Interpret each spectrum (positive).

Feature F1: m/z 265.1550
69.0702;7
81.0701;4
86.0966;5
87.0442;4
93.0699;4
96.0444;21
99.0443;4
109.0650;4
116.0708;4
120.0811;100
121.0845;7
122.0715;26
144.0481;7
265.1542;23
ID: Ion C14H21N2O3+, likely [M+H]+ of C14H20N2O3; structure open. Confidence 0.96. Retention 94 s.
Peak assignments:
- 69.0702: C5H9+ loss of C9H12N2O3
- 86.0966: C5H12N+ loss of C9H9NO3
- 87.0442: C4H7O2+ loss of C10H14N2O
- 93.0699: C7H9+ loss of C7H12N2O3
- 96.0444: C5H6NO+ loss of C9H15NO2
- 99.0443: C5H7O2+ loss of C9H14N2O
- 120.0811: C8H10N+ loss of C6H11NO3
- 265.1542: precursor

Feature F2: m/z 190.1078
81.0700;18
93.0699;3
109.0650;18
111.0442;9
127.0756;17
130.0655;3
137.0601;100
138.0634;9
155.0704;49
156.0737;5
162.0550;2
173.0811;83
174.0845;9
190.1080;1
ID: Ion C8H16NO4+, likely [M+NH4]+ of C8H12O4; structure open. Confidence 0.96. Retention 81 s.
Peak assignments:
- 81.0700: C6H9+ loss of C2H7NO4
- 109.0650: C7H9O+ loss of CH7NO3
- 111.0442: C6H7O2+ loss of C2H9NO2
- 127.0756: C7H11O2+ loss of CH5NO2
- 137.0601: C8H9O2+ loss of 2 H2O + NH3
- 155.0704: C8H11O3+ loss of H2O + NH3
- 173.0811: C8H13O4+ loss of NH3
- 190.1080: precursor

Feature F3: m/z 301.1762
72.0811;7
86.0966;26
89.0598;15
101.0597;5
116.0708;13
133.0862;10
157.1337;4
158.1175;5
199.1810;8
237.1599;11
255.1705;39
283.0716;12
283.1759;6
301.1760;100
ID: Tentative composition C14H25N2O5+. Class: Carboxylic acids and derivatives. Confidence 0.83. Retention 81 s.
Peak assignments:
- 72.0811: C4H10N+
- 86.0966: C5H12N+
- 89.0598: C4H9O2+
- 101.0597: C5H9O2+
- 116.0708: C5H10NO2+ loss of C9H15NO3
- 133.0862: C6H13O3+ loss of C8H12N2O2
- 157.1337: C8H17N2O+ loss of C6H8O4
- 158.1175: C8H16NO2+ loss of C6H9NO3
- 199.1810: C11H23N2O+ loss of C3H2O4
- 237.1599: C13H21N2O2+ loss of CH2O2 + H2O
- 255.1705: C13H23N2O3+ loss of CH2O2
- 301.1760: precursor

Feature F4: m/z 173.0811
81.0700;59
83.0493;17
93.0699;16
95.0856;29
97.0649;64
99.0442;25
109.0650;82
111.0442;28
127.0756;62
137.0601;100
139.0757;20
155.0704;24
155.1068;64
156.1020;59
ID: Ion formula C8H13O4+; adduct and structure open. Confidence 0.99. Retention 91 s.
Peak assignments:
- 81.0700: C6H9+ loss of C2H4O4
- 83.0493: C5H7O+ loss of C3H6O3
- 93.0699: C7H9+ loss of CH4O4
- 95.0856: C7H11+ loss of CH2O4
- 97.0649: C6H9O+ loss of C2H4O3
- 99.0442: C5H7O2+ loss of C3H6O2
- 109.0650: C7H9O+ loss of CH2O2 + H2O
- 111.0442: C6H7O2+ loss of C2H6O2
- 127.0756: C7H11O2+ loss of CH2O2
- 137.0601: C8H9O2+ loss of 2 H2O
- 155.0704: C8H11O3+ loss of H2O

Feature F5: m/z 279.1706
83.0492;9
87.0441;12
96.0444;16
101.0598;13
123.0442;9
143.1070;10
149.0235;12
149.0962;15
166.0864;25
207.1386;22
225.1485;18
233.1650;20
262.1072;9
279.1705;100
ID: Ion C15H23N2O3+, likely [M+H]+ of C15H22N2O3; structure open. Confidence 0.83. Retention 97 s.
Peak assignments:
- 83.0492: C5H7O+ loss of C10H16N2O2
- 87.0441: C4H7O2+ loss of C11H16N2O
- 96.0444: C5H6NO+ loss of C10H17NO2
- 101.0598: C5H9O2+ loss of C10H14N2O
- 123.0442: C7H7O2+ loss of C8H16N2O
- 143.1070: C8H15O2+ loss of C7H8N2O
- 149.0235: C8H5O3+ loss of C7H18N2
- 149.0962: C10H13O+ loss of C5H10N2O2
- 166.0864: C9H12NO2+ loss of C6H11NO
- 207.1386: C13H19O2+ loss of C2H4N2O
- 225.1485: C13H21O3+ loss of C2H2N2
- 233.1650: C14H21N2O+ loss of CH2O2
- 279.1705: precursor

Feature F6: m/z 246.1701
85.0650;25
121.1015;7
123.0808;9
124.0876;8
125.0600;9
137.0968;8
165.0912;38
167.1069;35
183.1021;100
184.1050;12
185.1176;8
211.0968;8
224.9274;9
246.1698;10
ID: Ion formula C12H24NO4+; adduct and structure open. Confidence 0.99. Retention 93 s.
Peak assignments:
- 85.0650: C5H9O+ loss of C7H15NO3
- 121.1015: C9H13+ loss of C3H11NO4
- 123.0808: C8H11O+ loss of C4H13NO3
- 125.0600: C7H9O2+ loss of C5H15NO2
- 137.0968: C9H13O+ loss of C3H11NO3
- 165.0912: C10H13O2+ loss of C2H11NO2
- 167.1069: C10H15O2+ loss of C2H9NO2
- 183.1021: C10H15O3+ loss of C2H9NO
- 185.1176: C10H17O3+ loss of C2H7NO
- 246.1698: precursor

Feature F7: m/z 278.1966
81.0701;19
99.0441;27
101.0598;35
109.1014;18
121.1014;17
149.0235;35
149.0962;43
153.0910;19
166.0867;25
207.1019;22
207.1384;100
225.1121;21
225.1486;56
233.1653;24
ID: Ion formula C13H28NO5+; adduct and structure open. This ion alone may not settle the call. Confidence 0.91. Retention 96 s.
Peak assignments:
- 81.0701: C6H9+ loss of C7H19NO5
- 99.0441: C5H7O2+ loss of C8H21NO3
- 101.0598: C5H9O2+ loss of C8H19NO3
- 109.1014: C8H13+ loss of C5H15NO5
- 121.1014: C9H13+ loss of C4H15NO5
- 149.0962: C10H13O+ loss of C3H15NO4
- 207.1384: C13H19O2+ loss of H9NO3
- 225.1486: C13H21O3+ loss of 2 H2O + NH3

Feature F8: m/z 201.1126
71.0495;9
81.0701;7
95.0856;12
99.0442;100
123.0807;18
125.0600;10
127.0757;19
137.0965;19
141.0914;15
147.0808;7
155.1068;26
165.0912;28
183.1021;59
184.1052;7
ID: Ion formula C10H17O4+; adduct and structure open. Confidence 1.00. Retention 93 s.
Peak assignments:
- 71.0495: C4H7O+ loss of C6H10O3
- 81.0701: C6H9+ loss of C4H8O4
- 95.0856: C7H11+ loss of C3H6O4
- 99.0442: C5H7O2+ loss of C5H10O2
- 123.0807: C8H11O+ loss of C2H6O3
- 125.0600: C7H9O2+ loss of C3H8O2
- 127.0757: C7H11O2+ loss of C3H6O2
- 137.0965: C9H13O+ loss of CH2O2 + H2O
- 141.0914: C8H13O2+ loss of C2H4O2
- 147.0808: C10H11O+ loss of 3 H2O
- 155.1068: C9H15O2+ loss of CH2O2
- 165.0912: C10H13O2+ loss of 2 H2O
- 183.1021: C10H15O3+ loss of H2O

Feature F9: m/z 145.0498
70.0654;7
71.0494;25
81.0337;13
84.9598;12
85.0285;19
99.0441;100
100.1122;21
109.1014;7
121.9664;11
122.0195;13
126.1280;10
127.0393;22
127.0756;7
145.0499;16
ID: Ion formula C6H9O4+; adduct and structure open. Confidence 1.00. Retention 87 s.
Peak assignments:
- 71.0494: C4H7O+ loss of C2H2O3
- 81.0337: C5H5O+ loss of CH2O2 + H2O
- 85.0285: C4H5O2+ loss of C2H4O2
- 99.0441: C5H7O2+ loss of CH2O2
- 127.0393: C6H7O3+ loss of H2O
- 145.0499: precursor

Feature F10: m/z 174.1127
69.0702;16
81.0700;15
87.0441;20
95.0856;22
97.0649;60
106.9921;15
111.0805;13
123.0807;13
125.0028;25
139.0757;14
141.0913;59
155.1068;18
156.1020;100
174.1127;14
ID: Ion formula C8H16NO3+; adduct and structure open. Confidence 0.94. Retention 97 s.
Peak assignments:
- 69.0702: C5H9+ loss of C3H7NO3
- 81.0700: C6H9+ loss of C2H7NO3
- 87.0441: C4H7O2+ loss of C4H9NO
- 95.0856: C7H11+ loss of CH5NO3
- 97.0649: C6H9O+ loss of C2H7NO2
- 111.0805: C7H11O+ loss of CH5NO2
- 139.0757: C8H11O2+ loss of H2O + NH3
- 156.1020: C8H14NO2+ loss of H2O
- 174.1127: precursor

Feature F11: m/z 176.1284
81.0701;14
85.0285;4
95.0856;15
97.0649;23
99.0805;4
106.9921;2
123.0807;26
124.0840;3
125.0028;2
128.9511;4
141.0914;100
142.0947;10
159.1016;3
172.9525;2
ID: Ion C8H18NO3+, likely [M+NH4]+ of C8H14O3; structure open. Confidence 0.91. Retention 86 s.
Peak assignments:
- 81.0701: C6H9+ loss of C2H9NO3
- 85.0285: C4H5O2+ loss of C4H13NO
- 95.0856: C7H11+ loss of CH7NO3
- 97.0649: C6H9O+ loss of C2H9NO2
- 123.0807: C8H11O+ loss of 2 H2O + NH3
- 141.0914: C8H13O2+ loss of H2O + NH3

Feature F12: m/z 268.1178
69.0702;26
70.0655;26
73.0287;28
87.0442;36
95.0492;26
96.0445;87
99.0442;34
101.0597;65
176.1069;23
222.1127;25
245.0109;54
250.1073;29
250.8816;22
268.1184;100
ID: Ion C13H18NO5+, likely [M+H]+ of C13H17NO5; structure open. Confidence 0.91. Retention 92 s.
Peak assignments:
- 69.0702: C5H9+ loss of C8H9NO5
- 70.0655: C4H8N+ loss of C9H10O5
- 73.0287: C3H5O2+ loss of C10H13NO3
- 87.0442: C4H7O2+ loss of C9H11NO3
- 95.0492: C6H7O+ loss of C7H11NO4
- 96.0445: C5H6NO+ loss of C8H12O4
- 99.0442: C5H7O2+ loss of C8H11NO3
- 101.0597: C5H9O2+ loss of C8H9NO3
- 176.1069: C11H14NO+ loss of C2H4O4
- 222.1127: C12H16NO3+ loss of CH2O2
- 250.1073: C13H16NO4+ loss of H2O
- 268.1184: precursor

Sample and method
Organism: Homo sapiens
Acquired on: Q Exactive
Study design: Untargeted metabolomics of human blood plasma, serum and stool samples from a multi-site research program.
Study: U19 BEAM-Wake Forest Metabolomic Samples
Tags: Serum, Plasma, Fecal
